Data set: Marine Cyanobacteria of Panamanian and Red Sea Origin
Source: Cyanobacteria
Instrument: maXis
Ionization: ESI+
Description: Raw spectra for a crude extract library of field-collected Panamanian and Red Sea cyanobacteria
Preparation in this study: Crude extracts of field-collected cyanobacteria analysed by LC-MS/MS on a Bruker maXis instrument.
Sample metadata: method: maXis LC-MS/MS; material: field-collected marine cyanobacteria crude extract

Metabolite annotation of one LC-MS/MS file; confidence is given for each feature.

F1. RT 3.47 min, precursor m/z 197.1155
strong (>30%): 133.1004 [C10H13+ (CH2O2 + H2O lost)] 179.1070 [C11H15O2+ (H2O lost)] 197.1164 [C11H17O3+ (precursor)]
medium (5-30%): 105.0682 [C8H9+ (C3H8O3 lost)] 107.0860 [C8H11+ (C3H6O3 lost)] 119.0834 121.0656 [C8H9O+ (C3H8O2 lost)] 123.0465 131.0838 [C10H11+ (CH6O3 lost)] 134.1041 135.1158 [C10H15+ (CH2O3 lost)] 161.0942 180.1077 195.0980
Which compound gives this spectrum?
The ion is C11H17O3+.
Candidates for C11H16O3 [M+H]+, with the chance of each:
0.36 Loliolide, CC1(C)CC(O)CC2(C)OC(=O)C=C12
0.04 7-ethyl-8-hydroxy-4-oxatricyclo[5.2.1.02,6]decan-3-one, CCC12CC(CC1O)C1C(=O)OCC12
0.04 CC1(CO)CCCC2(C)OC(=O)C=C12 (in silico)
0.56 other

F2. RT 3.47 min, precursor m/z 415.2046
strong (>30%): 219.0991
medium (5-30%): 218.0863 220.1021 237.1090 [C11H18NaO4+ (C11H14O2 lost)] 413.2209
weak (<5%): 198.1139 223.0891 323.1443 [C15H24NaO6+ (C7H8 lost)] 327.6935 370.1705 388.0011 392.1766 392.6880 413.2781
Which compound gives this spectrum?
The ion is C22H32NaO6+.

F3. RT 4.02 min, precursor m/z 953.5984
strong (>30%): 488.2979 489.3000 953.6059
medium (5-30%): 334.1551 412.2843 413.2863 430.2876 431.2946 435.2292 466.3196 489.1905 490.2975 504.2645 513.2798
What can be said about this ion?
The ion is C52H86N2NaO12+. Likely class: Steroids and steroid derivatives.
Candidates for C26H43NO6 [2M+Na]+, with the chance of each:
0.30 glycocholic acid, CC(CCC(=O)NCC(=O)O)C1CCC2C3C(O)CC4CC(O)CCC4(C)C3CC(O)C12C
0.70 other

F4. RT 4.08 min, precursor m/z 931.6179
strong (>30%): 412.2842 [C26H38NO3+] 430.2949 [C26H40NO4+]
medium (5-30%): 319.2401 337.2521 338.2537 413.2881 414.2910 431.2976 448.3085 [C26H42NO5+] 466.3160 467.3183 931.6254 [C52H87N2O12+ (precursor)]
weak (<5%): 449.3000 488.2937 [C35H38NO+]
Annotation?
The ion is C52H87N2O12+. Likely class: Steroids and steroid derivatives.
Candidates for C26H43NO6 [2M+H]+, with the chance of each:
0.30 glycocholic acid, CC(CCC(=O)NCC(=O)O)C1CCC2C3C(O)CC4CC(O)CCC4(C)C3CC(O)C12C
0.70 other

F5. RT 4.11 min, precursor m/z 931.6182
strong (>30%): 412.2822 [C26H38NO3+] 413.2860 466.3162 931.6262 [C52H87N2O12+ (precursor)]
medium (5-30%): 337.2511 338.2576 414.2906 430.2966 [C26H40NO4+] 431.2954 448.3018 467.3181
weak (<5%): 449.3461 469.1877 504.2616 [C27H38NO8+]
What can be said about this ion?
The ion is C52H87N2O12+. Likely class: Steroids and steroid derivatives.

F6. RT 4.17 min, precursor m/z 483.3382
strong (>30%): 158.0772 412.2851 [C26H38NO3+ (H9NO3 lost)] 430.2955 [C26H40NO4+ (2 H2O + NH3 lost)] 448.3058 [C26H42NO5+ (H2O + NH3 lost)] 466.3156 [C26H44NO6+ (NH3 lost)] 467.3222
medium (5-30%): 211.1463 213.1643 [C16H21+] 227.1444 [C16H19O+] 228.1487 337.2519 413.2885 431.2977 449.3064
What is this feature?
[M+NH4]+ of C26H43NO6: glycocholic acid, CC(CCC(=O)NCC(=O)O)C1CCC2C3C(O)CC4CC(O)CCC4(C)C3CC(O)C12C, or an isomer much like it. Likely class: Steroids and steroid derivatives.
Candidates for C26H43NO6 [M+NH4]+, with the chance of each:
0.44 glycocholic acid, CC(CCC(=O)NCC(=O)O)C1CCC2C3C(O)CC4CC(O)CCC4(C)C3CC(O)C12C
0.07 CC(CCC(=O)NCC(=O)O)C1CCC2C3(O)CCC4CC(O)CCC4(C)C3CC(O)C12C
0.04 CC(CCC(=O)NCC(=O)O)C1CCC2C3CC(O)C4CC(O)CCC4(C)C3CC(O)C12C
0.45 other

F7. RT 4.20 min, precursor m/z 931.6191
strong (>30%): 412.2855 [C26H38NO3+] 430.2946 [C26H40NO4+] 466.3170 [C26H44NO6+] 931.6256 [C52H87N2O12+ (precursor)]
medium (5-30%): 337.2516 413.2890 431.2992 448.3054 467.3184
weak (<5%): 319.2423 338.2563 414.2902 432.3016 468.3201
What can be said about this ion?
The ion is C52H87N2O12+.

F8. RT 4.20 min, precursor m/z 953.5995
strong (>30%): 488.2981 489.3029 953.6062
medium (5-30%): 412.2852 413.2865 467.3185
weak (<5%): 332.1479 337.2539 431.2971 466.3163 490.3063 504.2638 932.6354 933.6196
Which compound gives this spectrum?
The ion is C52H86N2NaO12+. Likely class: Steroids and steroid derivatives.
